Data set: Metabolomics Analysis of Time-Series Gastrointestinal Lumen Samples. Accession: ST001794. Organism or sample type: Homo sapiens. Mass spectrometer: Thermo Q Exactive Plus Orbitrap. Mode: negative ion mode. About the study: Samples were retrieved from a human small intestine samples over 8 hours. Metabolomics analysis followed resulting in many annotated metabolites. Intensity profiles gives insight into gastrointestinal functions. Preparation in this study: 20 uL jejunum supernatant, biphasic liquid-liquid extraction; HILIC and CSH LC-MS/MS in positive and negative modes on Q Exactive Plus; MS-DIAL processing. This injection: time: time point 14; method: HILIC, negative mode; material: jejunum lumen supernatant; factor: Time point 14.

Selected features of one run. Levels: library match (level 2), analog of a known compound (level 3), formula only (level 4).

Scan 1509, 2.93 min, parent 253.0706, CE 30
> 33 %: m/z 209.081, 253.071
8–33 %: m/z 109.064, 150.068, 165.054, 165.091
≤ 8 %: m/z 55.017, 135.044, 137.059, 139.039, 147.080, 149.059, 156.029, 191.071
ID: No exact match. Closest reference: 4-(2-methyl-6-oxopyran-3-yl)butanoic acid, Cc1oc(=O)ccc1CCCC(=O)O ([M-H]- 195.0663), shifted by +58.0055 (+C2H2O2). So [M-H]- of C12H14O6. The link is tentative.
Annotated peaks: 109.064 C7H9O- | 135.044 C8H7O2- | 137.059 C8H9O2- | 139.039 C7H7O3- | 149.059 C9H9O2- | 165.054 C9H9O3- loss of C3H4O3 | 165.091 C10H13O2- loss of C2O4 | 209.081 C11H13O4- loss of CO2 | 253.071 C12H13O6- (precursor)

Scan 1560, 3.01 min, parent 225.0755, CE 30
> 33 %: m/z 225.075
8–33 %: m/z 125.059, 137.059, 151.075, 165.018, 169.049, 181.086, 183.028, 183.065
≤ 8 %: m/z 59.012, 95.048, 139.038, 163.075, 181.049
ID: Ion C11H13O5-, likely [M-H]- of C11H14O5; structure open.
Annotated peaks: 95.048 C6H7O- | 125.059 C7H9O2- | 137.059 C8H9O2- loss of C3H4O3 | 139.038 C7H7O3- loss of C4H6O2 | 151.075 C9H11O2- loss of C2H2O3 | 163.075 C10H11O2- loss of CH2O3 | 165.018 C8H5O4- loss of C3H8O | 169.049 C8H9O4- loss of C3H4O | 181.049 C9H9O4- loss of C2H4O | 181.086 C10H13O3- loss of CO2 | 183.028 C8H7O5- loss of C3H6 | 183.065 C9H11O4- loss of C2H2O | 225.075 C11H13O5- (precursor)

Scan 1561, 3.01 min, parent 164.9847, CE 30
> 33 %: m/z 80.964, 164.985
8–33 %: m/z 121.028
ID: Ion C4H5O5S-, likely [M-H]- of C4H6O5S; structure open.
Annotated peaks: 80.964 HO3S- loss of C4H4O2 | 164.985 C4H5O5S- (precursor)
Possible structures for C4H6O5S [M-H]- (probability): 5-oxooxolane-3-sulfonic acid, O=C1CC(S(=O)(=O)O)CO1, p=0.20 | 5-oxooxolane-2-sulfonic acid, O=C1CCC(S(=O)(=O)O)O1, p=0.10 | 2-oxooxolane-3-sulfonic acid, O=C1OCCC1S(=O)(=O)O, p=0.04 | something else, p=0.66

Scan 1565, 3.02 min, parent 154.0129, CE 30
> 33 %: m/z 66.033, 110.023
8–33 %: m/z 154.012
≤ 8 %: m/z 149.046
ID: Ion C6H4NO4-, likely [M-H]- of C6H5NO4; structure open.
Annotated peaks: 66.033 C4H4N- loss of C2O4 | 110.023 C5H4NO2- loss of CO2 | 154.012 C6H4NO4- (precursor)
Possible structures for C6H5NO4 [M-H]- (probability): Citrazinic acid, O=C(O)c1cc(O)[nH]c(=O)c1, p=0.14 | O=C(O)C1=CC(O)C(=O)N=C1 (in silico), p=0.03 | something else, p=0.83

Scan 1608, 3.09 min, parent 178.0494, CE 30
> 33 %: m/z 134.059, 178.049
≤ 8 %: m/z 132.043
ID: Ion C9H8NO3-, likely [M-H]- of C9H9NO3; structure open.
Annotated peaks: 134.059 C8H8NO- loss of CO2 | 178.049 C9H8NO3- (precursor)
Possible structures for C9H9NO3 [M-H]- (probability): Hippuric acid, O=C(O)CNC(=O)c1ccccc1, p=0.14 | 4-Acetamidobenzoic acid, CC(=O)Nc1ccc(C(=O)O)cc1, p=0.10 | something else, p=0.76

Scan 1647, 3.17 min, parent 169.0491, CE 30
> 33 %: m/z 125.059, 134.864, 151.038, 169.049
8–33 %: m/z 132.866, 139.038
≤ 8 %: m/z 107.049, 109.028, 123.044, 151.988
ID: Ion formula C8H9O4-; adduct and structure open.
Annotated peaks: 107.049 C7H7O- loss of CH2O3 | 109.028 C6H5O2- loss of C2H4O2 | 123.044 C7H7O2- loss of CH2O2 | 125.059 C7H9O2- loss of CO2 | 139.038 C7H7O3- loss of CH2O | 151.038 C8H7O3- loss of H2O | 169.049 C8H9O4- (precursor)

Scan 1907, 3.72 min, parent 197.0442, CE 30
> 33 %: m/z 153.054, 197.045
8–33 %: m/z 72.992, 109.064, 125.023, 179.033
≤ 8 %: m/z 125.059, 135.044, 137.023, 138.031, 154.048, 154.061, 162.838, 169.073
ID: Ion formula C9H9O5-; adduct and structure open.
Annotated peaks: 72.992 C2HO3- | 109.064 C7H9O- loss of C2O4 | 125.023 C6H5O3- loss of C3H4O2 | 135.044 C8H7O2- loss of CH2O3 | 153.054 C8H9O3- loss of CO2 | 179.033 C9H7O4- loss of H2O | 197.045 C9H9O5- (precursor)

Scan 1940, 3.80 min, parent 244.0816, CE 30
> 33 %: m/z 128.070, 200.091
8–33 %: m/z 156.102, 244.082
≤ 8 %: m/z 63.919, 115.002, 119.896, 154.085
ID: Ion formula C10H14NO6-; adduct and structure open. Likely class: Carboxylic acids and derivatives.
Annotated peaks: 115.002 C4H3O4- | 128.070 C6H10NO2- | 154.085 C8H12NO2- loss of C2H2O4 | 156.102 C8H14NO2- loss of C2O4 | 200.091 C9H14NO4- loss of CO2 | 244.082 C10H14NO6- (precursor)

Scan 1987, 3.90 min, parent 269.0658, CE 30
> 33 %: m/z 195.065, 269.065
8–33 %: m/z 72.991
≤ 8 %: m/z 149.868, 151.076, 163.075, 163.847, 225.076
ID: Ion formula C12H13O7-; adduct and structure open.
Annotated peaks: 72.991 C2HO3- | 151.076 C9H11O2- | 163.075 C10H11O2- | 195.065 C10H11O4- loss of C2H2O3 | 225.076 C11H13O5- loss of CO2 | 269.065 C12H13O7- (precursor)

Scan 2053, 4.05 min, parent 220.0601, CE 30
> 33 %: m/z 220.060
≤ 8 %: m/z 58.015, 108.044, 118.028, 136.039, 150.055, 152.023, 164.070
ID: Ion C11H10NO4-, likely [M-H]- of C11H11NO4; structure open.
Annotated peaks: 108.044 C6H6NO- | 118.028 C7H4NO- | 136.039 C7H6NO2- loss of C4H4O2 | 150.055 C8H8NO2- loss of C3H2O2 | 164.070 C9H10NO2- loss of C2O2 | 220.060 C11H10NO4- (precursor)

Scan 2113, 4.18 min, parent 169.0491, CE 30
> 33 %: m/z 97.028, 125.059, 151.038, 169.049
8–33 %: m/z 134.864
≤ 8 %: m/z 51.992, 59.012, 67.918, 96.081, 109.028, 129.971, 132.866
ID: Ion C8H9O4-, likely [M-H]- of C8H10O4; structure open.
Annotated peaks: 59.012 C2H3O2- | 97.028 C5H5O2- loss of C3H4O2 | 125.059 C7H9O2- loss of CO2 | 151.038 C8H7O3- loss of H2O | 169.049 C8H9O4- (precursor)
Possible structures for C8H10O4 [M-H]- (probability): cyclohex-4-ene-1,2-dicarboxylic acid, O=C(O)C1CC=CCC1C(=O)O, p=0.27 | Ficifuranone B, CC1=C(CCC(=O)O)COC1=O, p=0.04 | something else, p=0.69

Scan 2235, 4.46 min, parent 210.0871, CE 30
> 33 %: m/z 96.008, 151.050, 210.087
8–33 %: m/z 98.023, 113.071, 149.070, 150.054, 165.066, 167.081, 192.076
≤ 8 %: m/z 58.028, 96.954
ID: Ion C9H12N3O3-, likely [M-H]- of C9H13N3O3; structure open.
Annotated peaks: 96.008 C4H2NO2- | 98.023 C4H4NO2- | 113.071 C5H9N2O- loss of C4H3NO2 | 149.070 C8H9N2O- loss of CH3NO2 | 150.054 C8H8NO2- loss of CH4N2O | 151.050 C7H7N2O2- loss of C2H5NO | 165.066 C8H9N2O2- loss of CH3NO | 167.081 C8H11N2O2- loss of HNCO | 192.076 C9H10N3O2- loss of H2O | 210.087 C9H12N3O3- (precursor)
Possible structures for C9H13N3O3 [M-H]- (probability): NC(=O)CC1NC(=O)C2CCCN2C1=O (in silico), p=0.12 | something else, p=0.88

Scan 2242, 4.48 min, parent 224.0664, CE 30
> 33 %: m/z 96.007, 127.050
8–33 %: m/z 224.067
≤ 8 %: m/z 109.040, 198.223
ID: Ion formula C9H10N3O4-; adduct and structure open. Likely class: Carboxylic acids and derivatives.
Annotated peaks: 96.007 C4H2NO2- | 109.040 C5H5N2O- | 127.050 C5H7N2O2- loss of C4H3NO2 | 224.067 C9H10N3O4- (precursor)

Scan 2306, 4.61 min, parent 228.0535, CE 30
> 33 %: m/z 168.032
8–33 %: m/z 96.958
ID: Ion formula C6H14NO6S-; adduct and structure open. Likely class: Organic sulfuric acids and derivatives.
Annotated peaks: 96.958 HO4S- | 168.032 C4H10NO4S- loss of C2H4O2

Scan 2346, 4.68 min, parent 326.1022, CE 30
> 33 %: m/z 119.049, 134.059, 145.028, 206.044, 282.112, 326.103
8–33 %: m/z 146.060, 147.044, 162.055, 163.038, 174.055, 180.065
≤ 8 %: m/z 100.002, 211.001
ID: C18H17NO5, seen as [M-H]-. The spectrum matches N-Coumaroyltyrosine, C(=O)(C=Cc1ccc(O)cc1)NC(Cc1ccc(O)cc1)C(=O)O (MSI level 2).
Annotated peaks: 100.002 C3H2NO3- | 119.049 C8H7O- (piece *C=Cc1ccc(O)cc1) | 134.059 C8H8NO- | 145.028 C9H5O2- (piece *C(=O)C=Cc1ccc(O)cc1) | 146.060 C9H8NO- | 147.044 C9H7O2- (piece *C(=O)C=Cc1ccc(O)cc1) | 162.055 C9H8NO2- (piece *NC(=O)C=Cc1ccc(O)cc1) | 163.038 C9H7O3- (piece *C(Cc1ccc(O)cc1)C(=O)O) | 174.055 C10H8NO2- | 180.065 C9H10NO3- (piece *NC(Cc1ccc(O)cc1)C(=O)O) | 206.044 C10H8NO4- (piece *C(=O)NC(Cc1ccc(O)cc1)C(=O)O) | 282.112 C17H16NO3- loss of CO2 | 326.103 C18H16NO5- (precursor)

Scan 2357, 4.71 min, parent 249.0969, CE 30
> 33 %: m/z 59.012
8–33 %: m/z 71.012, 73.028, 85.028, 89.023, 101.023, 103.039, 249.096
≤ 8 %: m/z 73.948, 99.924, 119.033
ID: Ion C10H17O7-, likely [M-H]- of C10H18O7; structure open.
Annotated peaks: 59.012 C2H3O2- | 71.012 C3H3O2- | 73.028 C3H5O2- | 85.028 C4H5O2- | 89.023 C3H5O3- | 101.023 C4H5O3- | 103.039 C4H7O3- | 119.033 C4H7O4- | 249.096 C10H17O7- (precursor)
Possible structures for C10H18O7 [M-H]- (probability): CC(CC(=O)O)OC1OC(C)C(O)C(O)C1O, p=0.43 | CC1OC(OCCCC(=O)O)C(O)C(O)C1O (in silico), p=0.04 | something else, p=0.53

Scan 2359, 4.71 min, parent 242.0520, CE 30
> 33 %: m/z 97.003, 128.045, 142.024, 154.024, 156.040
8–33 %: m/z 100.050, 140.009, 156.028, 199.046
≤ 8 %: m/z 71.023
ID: Ion formula probably C7H8N5O5-.
Annotated peaks: 97.003 C3HN2O2- | 100.050 C3H6N3O- | 128.045 C4H6N3O2- | 140.009 C4H2N3O3- | 142.024 C4H4N3O3- | 154.024 C5H4N3O3- loss of C2H4N2O2 | 156.040 C5H6N3O3- loss of C2H2N2O2 | 199.046 C6H7N4O4- loss of HNCO

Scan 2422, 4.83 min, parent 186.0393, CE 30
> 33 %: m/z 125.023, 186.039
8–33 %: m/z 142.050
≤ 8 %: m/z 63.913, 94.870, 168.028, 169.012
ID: Ion formula C7H8NO5-; adduct and structure open. Likely class: Carboxylic acids and derivatives.
Annotated peaks: 125.023 C6H5O3- loss of CH3NO2 | 142.050 C6H8NO3- loss of CO2 | 168.028 C7H6NO4- loss of H2O | 186.039 C7H8NO5- (precursor)

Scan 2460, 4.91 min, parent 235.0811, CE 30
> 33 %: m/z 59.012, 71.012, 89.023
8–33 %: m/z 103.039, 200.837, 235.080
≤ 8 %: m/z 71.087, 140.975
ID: Ion C9H15O7-, likely [M-H]- of C9H16O7; structure open. Likely class: Organooxygen compounds.
Annotated peaks: 59.012 C2H3O2- | 71.012 C3H3O2- | 89.023 C3H5O3- | 103.039 C4H7O3- | 235.080 C9H15O7- (precursor)
Possible structures for C9H16O7 [M-H]- (probability): CC(C)(OC1OCC(O)C(O)C1O)C(=O)O (in silico), p=0.11 | something else, p=0.89

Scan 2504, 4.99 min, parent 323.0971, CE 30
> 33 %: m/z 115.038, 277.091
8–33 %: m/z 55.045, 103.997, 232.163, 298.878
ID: Ion formula C12H19O10-; adduct and structure open.
Annotated peaks: 115.038 C5H7O3- | 277.091 C11H17O8- loss of CH2O2

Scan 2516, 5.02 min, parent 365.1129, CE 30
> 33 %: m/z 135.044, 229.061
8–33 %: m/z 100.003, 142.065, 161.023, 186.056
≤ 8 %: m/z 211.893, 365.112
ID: [M-H]-, C20H18N2O5, O=C(C=Cc1ccc(O)c(O)c1)NC(Cc1c[nH]c2ccccc12)C(=O)O, N-Caffeoyltryptophan [level 2].
Annotated peaks: 100.003 C3H2NO3- | 135.044 C8H7O2- (piece *C=Cc1ccc(O)c(O)c1) | 142.065 C10H8N- | 161.023 C9H5O3- (piece *C(=O)C=Cc1ccc(O)c(O)c1) | 229.061 C12H9N2O3- (piece *C(=O)NC(Cc1c[nH]c2ccccc12)C(=O)O) | 365.112 C20H17N2O5- (precursor)

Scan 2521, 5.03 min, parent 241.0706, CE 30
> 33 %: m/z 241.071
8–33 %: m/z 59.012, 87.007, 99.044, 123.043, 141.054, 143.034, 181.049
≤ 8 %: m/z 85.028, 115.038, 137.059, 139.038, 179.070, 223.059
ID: Ion formula C11H13O6-; adduct and structure open.
Annotated peaks: 59.012 C2H3O2- | 85.028 C4H5O2- | 87.007 C3H3O3- | 99.044 C5H7O2- | 115.038 C5H7O3- | 123.043 C7H7O2- | 137.059 C8H9O2- | 139.038 C7H7O3- | 141.054 C7H9O3- | 143.034 C6H7O4- loss of C5H6O2 | 179.070 C10H11O3- loss of CH2O3 | 181.049 C9H9O4- loss of C2H4O2 | 223.059 C11H11O5- loss of H2O | 241.071 C11H13O6- (precursor)

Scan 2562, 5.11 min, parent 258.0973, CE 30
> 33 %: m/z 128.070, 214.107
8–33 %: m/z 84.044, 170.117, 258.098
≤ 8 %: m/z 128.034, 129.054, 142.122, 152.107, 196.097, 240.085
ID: Ion formula probably C11H16NO6-.
Annotated peaks: 84.044 C4H6NO- | 128.070 C6H10NO2- | 129.054 C6H9O3- | 142.122 C8H16NO- | 170.117 C9H16NO2- loss of C2O4 | 214.107 C10H16NO4- loss of CO2 | 258.098 C11H16NO6- (precursor)
Possible structures for C11H17NO6 [M-H]- (probability): 2-(oxane-2-carbonylamino)pentanedioic acid, O=C(O)CCC(NC(=O)C1CCCCO1)C(=O)O, p=0.05 | O=C(O)CCC(C(=O)O)N1CCCCC1C(=O)O (in silico), p=0.04 | 2-[(2-methyloxolane-2-carbonyl)amino]pentanedioic acid, CC1(C(=O)NC(CCC(=O)O)C(=O)O)CCCO1, p=0.04 | something else, p=0.87

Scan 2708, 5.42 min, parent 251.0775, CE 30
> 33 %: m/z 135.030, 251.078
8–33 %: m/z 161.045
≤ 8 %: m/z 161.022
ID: Ion C10H11N4O4-, likely [M-H]- of C10H12N4O4; structure open.
Annotated peaks: 135.030 C5H3N4O- | 161.045 C7H5N4O- loss of C3H6O3 | 251.078 C10H11N4O4- (precursor)
Possible structures for C10H12N4O4 [M-H]- (probability): Deoxyinosine, O=c1[nH]cnc2c1ncn2C1CC(O)C(CO)O1, p=0.21 | 1-[4-hydroxy-5-(hydroxymethyl)oxolan-2-yl]-7H-purin-6-one, O=c1c2[nH]cnc2ncn1C1CC(O)C(CO)O1, p=0.04 | something else, p=0.75

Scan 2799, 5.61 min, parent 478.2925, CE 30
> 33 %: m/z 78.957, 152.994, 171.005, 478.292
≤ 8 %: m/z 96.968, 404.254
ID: Ion formula C23H45NO7P-; adduct and structure open. Likely class: Glycerophospholipids.
Annotated peaks: 78.957 O3P- | 96.968 H2O4P- | 152.994 C3H6O5P- | 171.005 C3H8O6P- | 404.254 C20H39NO5P- loss of C3H6O2 | 478.292 C23H45NO7P- (precursor)

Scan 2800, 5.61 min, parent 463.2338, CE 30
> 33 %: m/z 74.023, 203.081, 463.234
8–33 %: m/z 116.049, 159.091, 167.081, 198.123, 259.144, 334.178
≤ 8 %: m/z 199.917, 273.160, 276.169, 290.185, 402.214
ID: Ion formula C26H31N4O4-; adduct and structure open.
Annotated peaks: 74.023 C2H4NO2- | 116.049 C8H6N- | 159.091 C10H11N2- | 167.081 C8H11N2O2- | 198.123 C9H16N3O2- | 203.081 C11H11N2O2- | 259.144 C15H19N2O2- | 273.160 C21H21- | 276.169 C15H22N3O2- | 290.185 C16H24N3O2- | 334.178 C22H24NO2- | 402.214 C25H28N3O2- loss of CH3NO2 | 463.234 C26H31N4O4- (precursor)

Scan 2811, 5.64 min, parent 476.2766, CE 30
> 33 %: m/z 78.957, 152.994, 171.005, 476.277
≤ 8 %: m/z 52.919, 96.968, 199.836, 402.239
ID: Ion formula C23H43NO7P-; adduct and structure open. Likely class: Glycerophospholipids.
Annotated peaks: 78.957 O3P- | 96.968 H2O4P- | 152.994 C3H6O5P- | 171.005 C3H8O6P- | 402.239 C20H37NO5P- loss of C3H6O2 | 476.277 C23H43NO7P- (precursor)

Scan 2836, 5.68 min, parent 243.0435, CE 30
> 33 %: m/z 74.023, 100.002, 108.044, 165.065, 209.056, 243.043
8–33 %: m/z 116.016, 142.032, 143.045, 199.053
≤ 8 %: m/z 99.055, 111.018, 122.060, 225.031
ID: Ion C9H11N2O4S-, likely [M-H]- of C9H12N2O4S; structure open.
Annotated peaks: 74.023 C2H4NO2- | 100.002 C3H2NO3- | 108.044 C6H6NO- | 116.016 C4H6NOS- | 122.060 C7H8NO- | 142.032 C6H8NOS- | 143.045 C5H7N2O3- loss of C4H4OS | 165.065 C8H9N2O2- loss of CH2O2S | 199.053 C8H11N2O2S- loss of CO2 | 209.056 C9H9N2O4- loss of H2S | 243.043 C9H11N2O4S- (precursor)
Possible structures for C9H12N2O4S [M-H]- (probability): O=C(O)CNC(=O)C1CSC2CCC(=O)N21 (in silico), p=0.20 | something else, p=0.80

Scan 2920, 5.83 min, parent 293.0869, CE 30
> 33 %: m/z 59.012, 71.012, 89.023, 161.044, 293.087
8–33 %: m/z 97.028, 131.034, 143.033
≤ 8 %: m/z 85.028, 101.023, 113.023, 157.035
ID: Ion C11H17O9-, likely [M-H]- of C11H18O9; structure open.
Annotated peaks: 59.012 C2H3O2- | 71.012 C3H3O2- | 85.028 C4H5O2- | 89.023 C3H5O3- | 97.028 C5H5O2- | 113.023 C5H5O3- | 131.034 C5H7O4- | 143.033 C6H7O4- | 157.035 C3H9O7- | 161.044 C6H9O5- | 293.087 C11H17O9- (precursor)

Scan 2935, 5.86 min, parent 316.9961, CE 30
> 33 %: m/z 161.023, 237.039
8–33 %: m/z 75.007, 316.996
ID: Ion C11H9O9S-, likely [M-H]- of C11H10O9S; structure open.
Annotated peaks: 75.007 C2H3O3- | 161.023 C9H5O3- | 237.039 C11H9O6- loss of SO3 | 316.996 C11H9O9S- (precursor)
Possible structures for C11H10O9S [M-H]- (probability): O=C(O)COC(=O)C=Cc1ccc(O)c(OS(=O)(=O)O)c1 (in silico), p=0.06 | O=C(O)COC(=O)C=Cc1ccc(OS(=O)(=O)O)c(O)c1 (in silico), p=0.05 | something else, p=0.89
